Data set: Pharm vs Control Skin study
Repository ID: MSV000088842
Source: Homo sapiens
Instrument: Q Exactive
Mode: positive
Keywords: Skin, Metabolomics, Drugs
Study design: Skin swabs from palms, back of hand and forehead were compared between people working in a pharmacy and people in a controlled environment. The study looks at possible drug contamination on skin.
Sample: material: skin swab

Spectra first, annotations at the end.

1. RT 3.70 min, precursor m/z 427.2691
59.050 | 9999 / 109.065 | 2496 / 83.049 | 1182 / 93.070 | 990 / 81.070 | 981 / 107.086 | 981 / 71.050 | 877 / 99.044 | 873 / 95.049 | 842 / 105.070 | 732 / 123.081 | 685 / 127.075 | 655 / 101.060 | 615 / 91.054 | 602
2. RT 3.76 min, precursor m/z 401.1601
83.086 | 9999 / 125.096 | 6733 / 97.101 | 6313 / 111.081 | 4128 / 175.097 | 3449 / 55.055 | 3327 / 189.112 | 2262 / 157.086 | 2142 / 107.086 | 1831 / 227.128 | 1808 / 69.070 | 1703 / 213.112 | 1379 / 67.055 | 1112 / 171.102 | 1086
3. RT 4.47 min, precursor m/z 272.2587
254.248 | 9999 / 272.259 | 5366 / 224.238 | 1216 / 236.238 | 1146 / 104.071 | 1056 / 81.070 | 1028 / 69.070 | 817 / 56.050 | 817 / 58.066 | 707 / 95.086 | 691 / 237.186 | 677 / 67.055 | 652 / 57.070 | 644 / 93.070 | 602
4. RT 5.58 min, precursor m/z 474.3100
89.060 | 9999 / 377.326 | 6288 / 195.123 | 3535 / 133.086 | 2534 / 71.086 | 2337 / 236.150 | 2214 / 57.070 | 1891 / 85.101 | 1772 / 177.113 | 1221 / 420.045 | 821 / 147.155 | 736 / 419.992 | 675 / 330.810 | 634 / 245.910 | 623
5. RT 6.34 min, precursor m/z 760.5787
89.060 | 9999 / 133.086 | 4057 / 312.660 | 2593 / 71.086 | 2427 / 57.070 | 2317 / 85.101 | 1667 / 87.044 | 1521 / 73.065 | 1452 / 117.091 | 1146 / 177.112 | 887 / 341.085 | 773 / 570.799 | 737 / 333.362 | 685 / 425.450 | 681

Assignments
1 (427.2691): Precursor ion composition C23H39O7+; no structure assigned.
Peaks: 59.050 = C3H7O+ | 71.050 = C4H7O+ | 81.070 = C6H9+ | 83.049 = C5H7O+ | 91.054 = C7H7+ | 93.070 = C7H9+ | 95.049 = C6H7O+ | 99.044 = C5H7O2+ | 101.060 = C5H9O2+ | 105.070 = C8H9+ | 107.086 = C8H11+ | 109.065 = C7H9O+ | 127.075 = C7H11O2+
2 (401.1601): Precursor ion composition C22H25O7+; no structure assigned.
Peaks: 55.055 = C4H7+ | 67.055 = C5H7+ | 69.070 = C5H9+ | 83.086 = C6H11+ | 97.101 = C7H13+ | 107.086 = C8H11+ | 111.081 = C7H11O+ | 125.096 = C8H13O+ | 157.086 = C8H13O3+ | 171.102 = C9H15O3+ | 175.097 = C8H15O4+ | 189.112 = C9H17O4+ | 213.112 = C11H17O4+ | 227.128 = C12H19O4+
3 (272.2587): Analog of SPB 17:1;O2; mass difference -14.0157, -CH2. 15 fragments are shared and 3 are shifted. So [M+H]+ of C16H33NO2. Treat the relationship as a lead only.
Peaks: 56.050 = C3H6N+ | 57.070 = C4H9+ | 67.055 = C5H7+ | 69.070 = C5H9+ | 81.070 = C6H9+ | 93.070 = C7H9+ | 95.086 = C7H11+ | 224.238 = C15H30N+ (CH4O2 lost) | 236.238 = C16H30N+ (2 H2O lost) | 254.248 = C16H32NO+ (H2O lost) | 272.259 = C16H34NO2+ precursor
4 (474.3100): The ion is C21H48NO8S+. Class: Organic sulfuric acids and derivatives.
Peaks: 57.070 = C4H9+ | 71.086 = C5H11+ | 85.101 = C6H13+ | 89.060 = C4H9O2+ | 133.086 = C6H13O3+ | 177.113 = C8H17O4+ | 195.123 = C8H19O5+ | 236.150 = C10H22NO5+ | 377.326 = C21H45O5+ (H3NO3S lost)
5 (760.5787): Likely formula C38H78O13 ([M+NH4]+, ion C38H82NO13+). Class: Organooxygen compounds. Confidence 0.95.
Structure candidates for C38H78O13 [M+NH4]+, most likely first: CCCCCCCCCCCCCCOCCOCCOCCOCCOCCOCCOCCOCCOCCOCCOCCOCCO 52% | not listed 48%
Peaks: 57.070 = C4H9+ | 71.086 = C5H11+ | 73.065 = C4H9O+ | 85.101 = C6H13+ | 87.044 = C4H7O2+ | 89.060 = C4H9O2+ | 117.091 = C6H13O2+ | 133.086 = C6H13O3+ | 177.112 = C8H17O4+
